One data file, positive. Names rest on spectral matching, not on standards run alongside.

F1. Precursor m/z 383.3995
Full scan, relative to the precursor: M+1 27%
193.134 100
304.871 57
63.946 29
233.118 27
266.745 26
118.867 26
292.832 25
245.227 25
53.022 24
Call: No annotation. Retention time: 1111 s. CE 35.

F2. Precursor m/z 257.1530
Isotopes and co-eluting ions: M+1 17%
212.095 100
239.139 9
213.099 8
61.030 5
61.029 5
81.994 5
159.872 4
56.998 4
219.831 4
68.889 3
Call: No annotation. Retention time: 1063 s. CE 35.

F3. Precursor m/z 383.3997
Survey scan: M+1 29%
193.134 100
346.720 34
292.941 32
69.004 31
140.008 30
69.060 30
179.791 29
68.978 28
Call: Unknown. Retention time: 1009 s. CE 35.

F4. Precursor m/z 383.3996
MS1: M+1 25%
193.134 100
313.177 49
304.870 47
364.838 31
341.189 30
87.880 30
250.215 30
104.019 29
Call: Unassigned. Retention time: 1070 s. CE 35.

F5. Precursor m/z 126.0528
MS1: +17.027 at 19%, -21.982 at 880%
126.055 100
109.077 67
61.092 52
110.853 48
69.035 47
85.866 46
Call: Unassigned. Retention time: 1144 s. CE 35.

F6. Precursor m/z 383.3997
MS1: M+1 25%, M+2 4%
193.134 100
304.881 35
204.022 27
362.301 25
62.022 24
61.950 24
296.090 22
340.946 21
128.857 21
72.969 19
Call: Unknown. Retention time: 1122 s. CE 35.

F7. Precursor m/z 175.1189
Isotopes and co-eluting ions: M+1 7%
175.119 100 precursor
70.066 73 C4H8N+
116.071 60 C5H10NO2+ (loss of CH5N3)
60.056 45
158.093 27 C6H12N3O2+ (loss of NH3)
130.098 26 C5H12N3O+ (loss of CH3NO)
112.087 7 C5H10N3+ (loss of CH5NO2)
72.082 5 C4H10N+
157.109 5 C6H13N4O+ (loss of H2O)
113.071 2 C5H9N2O+ (loss of CH6N2O)
Call: Putatively Arginine (C6H14N4O2, [M+H]+): N=C(N)NCCCC(N)C(=O)O. Compound class: Carboxylic acids and derivatives. Retention time: 1009 s. CE 35.

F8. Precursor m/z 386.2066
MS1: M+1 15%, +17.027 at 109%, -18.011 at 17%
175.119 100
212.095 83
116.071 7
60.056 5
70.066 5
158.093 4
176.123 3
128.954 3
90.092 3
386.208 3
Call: Not annotated. Retention time: 1010 s. CE 35.

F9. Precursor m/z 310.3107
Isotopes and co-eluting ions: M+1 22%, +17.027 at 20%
69.071 100 C5H9+
83.086 86 C6H11+
97.102 76 C7H13+
310.311 74 precursor
135.117 57 C10H15+
95.086 55 C7H11+
81.070 49 C6H9+
109.102 43 C8H13+
149.133 43 C11H17+
57.071 42 C4H9+
Call: Ion formula C20H40NO+; adduct and structure open. Retention time: 1020 s. CE 35.

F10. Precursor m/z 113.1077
70.066 100 C4H8N+ (loss of C2H5N)
68.050 54 C4H6N+ (loss of C2H7N)
96.081 41 C6H10N+ (loss of NH3)
95.061 31
113.108 17 precursor
79.055 15
71.069 11
69.071 10 C5H9+ (loss of CH4N2)
107.099 7
57.025 7
Call: Ion formula C6H13N2+; adduct and structure open. Retention time: 1024 s. CE 35.

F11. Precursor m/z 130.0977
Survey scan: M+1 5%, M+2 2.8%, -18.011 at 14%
70.066 100 C4H8N+ (loss of CH4N2O)
130.098 19 precursor
112.087 19 C5H10N3+ (loss of H2O)
88.113 16
84.081 11
71.050 9 C4H7O+ (loss of CH5N3)
60.057 7
88.076 6 C4H10NO+ (loss of CH2N2)
60.045 4
84.045 3
Call: Ion formula C5H12N3O+; adduct and structure open. May be an in-source fragment. Retention time: 1175 s. CE 35.

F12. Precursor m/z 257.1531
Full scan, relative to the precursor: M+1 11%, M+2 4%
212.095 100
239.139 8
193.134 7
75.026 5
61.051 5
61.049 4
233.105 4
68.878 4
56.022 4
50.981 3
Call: Unknown. Retention time: 1155 s. CE 35.

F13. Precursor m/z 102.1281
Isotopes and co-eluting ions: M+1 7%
102.128 100 precursor
74.097 15 C4H12N+ (loss of C2H4)
58.066 5 C3H8N+ (loss of C3H8)
72.082 2 C4H10N+ (loss of C2H6)
85.065 1
Call: C6H16N+; most likely C6H15N as [M+H]+. No structure assigned. Retention time: 1046 s. CE 35.
Possible structures for C6H15N [M+H]+ (probability): Triethylamine, CCN(CC)CC, p=45%; not listed, p=55%

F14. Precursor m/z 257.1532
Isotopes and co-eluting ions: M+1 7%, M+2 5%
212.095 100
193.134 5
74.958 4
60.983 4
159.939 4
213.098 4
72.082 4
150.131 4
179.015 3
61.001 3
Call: No confident match or formula. Retention time: 1083 s. CE 35.

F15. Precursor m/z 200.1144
200.115 100 precursor
141.066 68 C6H9N2O2+ (loss of CH5N3)
183.088 32 C7H11N4O2+ (loss of NH3)
74.097 9 C4H12N+
100.076 6 C5H10NO+
158.093 6 C6H12N3O2+ (loss of CH2N2)
70.066 5 C4H8N+
99.020 4 C3H3N2O2+
79.054 3
163.205 3
Call: C7H14N5O2+; most likely C7H13N5O2 as [M+H]+. No structure assigned. Retention time: 1030 s. CE 35.
Possible structures for C7H13N5O2 [M+H]+ (probability): 2-[3-(2,5-dioxoimidazolidin-4-yl)propyl]guanidine, NC(N)=NCCCC1NC(=O)NC1=O, p=34%; 2-[(1S)-1-(2,5-dioxoimidazolidin-4-yl)propyl]guanidine, CCC(N=C(N)N)C1NC(=O)NC1=O, p=8%; not listed, p=58%

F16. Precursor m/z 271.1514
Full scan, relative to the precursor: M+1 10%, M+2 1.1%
195.077 100
271.151 83 precursor
212.103 47 C9H14N3O3+ (loss of CH5N3)
153.066 25 C7H9N2O2+
254.125 20 C10H16N5O3+ (loss of NH3)
125.071 8 C6H9N2O+
237.098 6
211.119 6 C9H15N4O2+ (loss of CH4N2O)
194.093 5 C9H12N3O2+ (loss of CH7N3O)
152.082 4 C7H10N3O+
Call: C10H19N6O3+; most likely C10H18N6O3 as [M+H]+. No structure assigned. Likely class: Carboxylic acids and derivatives. Retention time: 1036 s. CE 35.
Possible structures for C10H18N6O3 [M+H]+ (probability): N=C(N)NCCCC1NC(=O)C(CC(N)=O)NC1=O (in silico), p=13%; not listed, p=87%

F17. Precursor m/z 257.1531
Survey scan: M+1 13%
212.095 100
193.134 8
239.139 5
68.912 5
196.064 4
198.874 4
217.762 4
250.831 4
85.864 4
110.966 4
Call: Unassigned. Retention time: 1094 s. CE 35.

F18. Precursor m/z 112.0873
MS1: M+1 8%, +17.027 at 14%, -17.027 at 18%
95.061 100 C5H7N2+ (loss of NH3)
70.066 49 C4H8N+ (loss of CH2N2)
112.087 33 precursor
96.081 20
83.061 14 C4H7N2+ (loss of CH3N)
82.044 14
93.930 14
81.907 13
68.956 11
Call: C5H10N3+; most likely C5H9N3 as [M+H]+. No structure assigned. Retention time: 1086 s. CE 35.
Possible structures for C5H9N3 [M+H]+ (probability): Histamine, NCCc1c[nH]cn1, p=41%; not listed, p=59%

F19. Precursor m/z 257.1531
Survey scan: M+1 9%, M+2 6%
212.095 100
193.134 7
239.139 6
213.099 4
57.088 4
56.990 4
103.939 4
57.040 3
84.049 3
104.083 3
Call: Unassigned. Retention time: 1104 s. CE 35.

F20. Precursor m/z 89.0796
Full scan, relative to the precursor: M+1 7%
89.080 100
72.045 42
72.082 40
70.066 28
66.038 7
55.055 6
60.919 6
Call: No annotation. Retention time: 1157 s. CE 35.

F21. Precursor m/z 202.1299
202.130 100 precursor
143.082 71 C6H11N2O2+ (loss of CH5N3)
157.108 43 C6H13N4O+ (loss of CH3NO)
115.087 35 C5H11N2O+ (loss of C2H5N3O)
185.103 20 C7H13N4O2+ (loss of NH3)
98.061 20 C5H8NO+
112.088 12 C5H10N3+ (loss of C2H6N2O2)
178.885 8
161.096 8
70.066 8 C4H8N+
Call: C7H16N5O2+; most likely C7H15N5O2 as [M+H]+. No structure assigned. Likely class: Carboxylic acids and derivatives. Retention time: 1056 s. CE 35.
Possible structures for C7H15N5O2 [M+H]+ (probability): 5-(diaminomethylideneamino)-2-formamidopentanamide, NC(=O)C(CCCN=C(N)N)NC=O (in silico), p=6%; NC(N)=NCCCC(N)C(=O)NC=O (in silico), p=5%; 3-amino-6-(diaminomethylideneamino)-2-oxohexanamide, NC(=O)C(=O)C(N)CCCN=C(N)N, p=4%; not listed, p=85%

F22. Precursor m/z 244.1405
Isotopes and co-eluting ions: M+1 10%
185.092 100 C8H13N2O3+ (loss of CH5N3)
244.141 76 precursor
155.082 14 C7H11N2O2+ (loss of C2H7N3O)
227.114 14 C9H15N4O3+ (loss of NH3)
157.097 11 C7H13N2O2+ (loss of C2H5N3O)
214.130 7 C8H16N5O2+ (loss of CH2O)
184.108 5 C8H14N3O2+ (loss of CH4N2O)
167.082 3
186.096 3
140.071 3
Call: C9H18N5O3+; most likely C9H17N5O3 as [M+H]+. No structure assigned. Retention time: 1039 s. CE 35.
Possible structures for C9H17N5O3 [M+H]+ (probability): N=C(N)NCCCC1NC(=O)C(CO)NC1=O (in silico), p=11%; not listed, p=89%

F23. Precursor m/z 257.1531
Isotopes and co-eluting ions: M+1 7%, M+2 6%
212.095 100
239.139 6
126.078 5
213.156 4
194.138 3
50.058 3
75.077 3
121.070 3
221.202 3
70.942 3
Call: Not annotated. Retention time: 1165 s. CE 35.

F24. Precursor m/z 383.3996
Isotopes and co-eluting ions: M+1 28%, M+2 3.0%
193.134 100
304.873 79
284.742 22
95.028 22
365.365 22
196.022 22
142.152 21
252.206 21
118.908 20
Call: No annotation. Retention time: 1050 s. CE 35.

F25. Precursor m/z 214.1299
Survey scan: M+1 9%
155.082 100 C7H11N2O2+ (loss of CH5N3)
214.130 79 precursor
127.087 15 C6H11N2O+ (loss of C2H5N3O)
197.104 14 C8H13N4O2+ (loss of NH3)
154.098 5 C7H12N3O+ (loss of CH4N2O)
156.085 4
60.056 3
98.061 2
172.108 2
Call: C8H16N5O2+; most likely C8H15N5O2 as [M+H]+. No structure assigned. Likely class: Carboxylic acids and derivatives. Retention time: 1035 s. CE 35.
Possible structures for C8H15N5O2 [M+H]+ (probability): 2-[3-[(2S)-3,6-dioxopiperazin-2-yl]propyl]guanidine, NC(N)=NCCCC1NC(=O)CNC1=O, p=46%; not listed, p=54%

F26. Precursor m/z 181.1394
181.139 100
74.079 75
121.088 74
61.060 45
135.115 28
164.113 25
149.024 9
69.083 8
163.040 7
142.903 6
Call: No annotation. Retention time: 1004 s. CE 35.

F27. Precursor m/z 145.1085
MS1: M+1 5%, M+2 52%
86.061 100 C4H8NO+ (loss of CH5N3)
128.082 26 C5H10N3O+ (loss of NH3)
145.109 20 precursor
60.056 10
72.082 4
53.077 2
111.056 2
131.979 2
75.911 2
111.109 2
Call: C5H13N4O+; most likely C5H12N4O as [M+H]+. No structure assigned. Retention time: 1121 s. CE 35.
Possible structures for C5H12N4O [M+H]+ (probability): 4-guanidinobutanamide, NC(=O)CCCN=C(N)N, p=46%; not listed, p=54%

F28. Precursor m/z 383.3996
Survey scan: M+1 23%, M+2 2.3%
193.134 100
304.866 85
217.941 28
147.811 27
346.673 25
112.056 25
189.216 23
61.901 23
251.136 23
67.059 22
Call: Unassigned. Retention time: 1172 s. CE 35.

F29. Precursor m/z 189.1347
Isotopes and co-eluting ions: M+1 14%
189.135 100 precursor
116.071 77 C5H10NO2+ (loss of C2H7N3)
144.113 67 C6H14N3O+ (loss of CH3NO)
84.081 36 C5H10N+
98.061 35 C5H8NO+ (loss of C2H9N3O)
130.087 27 C6H12NO2+ (loss of CH5N3)
172.108 18 C7H14N3O2+ (loss of NH3)
127.098 17 C5H11N4+ (loss of C2H6O2)
126.103 10 C6H12N3+ (loss of CH5NO2)
68.981 7
Call: C7H17N4O2+; most likely C7H16N4O2 as [M+H]+. No structure assigned. Likely class: Carboxylic acids and derivatives. Retention time: 1028 s. CE 35.
Possible structures for C7H16N4O2 [M+H]+ (probability): Homoarginine, N=C(N)NCCCCC(N)C(=O)O, p=18%; 3-methyl arginine, CC(CCN=C(N)N)C(N)C(=O)O, p=5%; 5-(diaminomethylideneamino)-2-(methylamino)pentanoic acid, CNC(CCCN=C(N)N)C(=O)O, p=4%; not listed, p=73%

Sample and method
Sample origin: Bacteroides fragilis
MS platform: Thermo Q-Exactive HF
Preparation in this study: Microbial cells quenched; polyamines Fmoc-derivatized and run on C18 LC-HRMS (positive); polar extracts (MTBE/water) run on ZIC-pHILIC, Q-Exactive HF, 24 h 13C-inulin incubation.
Strain: ATCC 25285
Treatment: 13C-labelled inulin tracer
Time: 24 h
Method: HILIC-HRMS
Material: microbial cells
Study: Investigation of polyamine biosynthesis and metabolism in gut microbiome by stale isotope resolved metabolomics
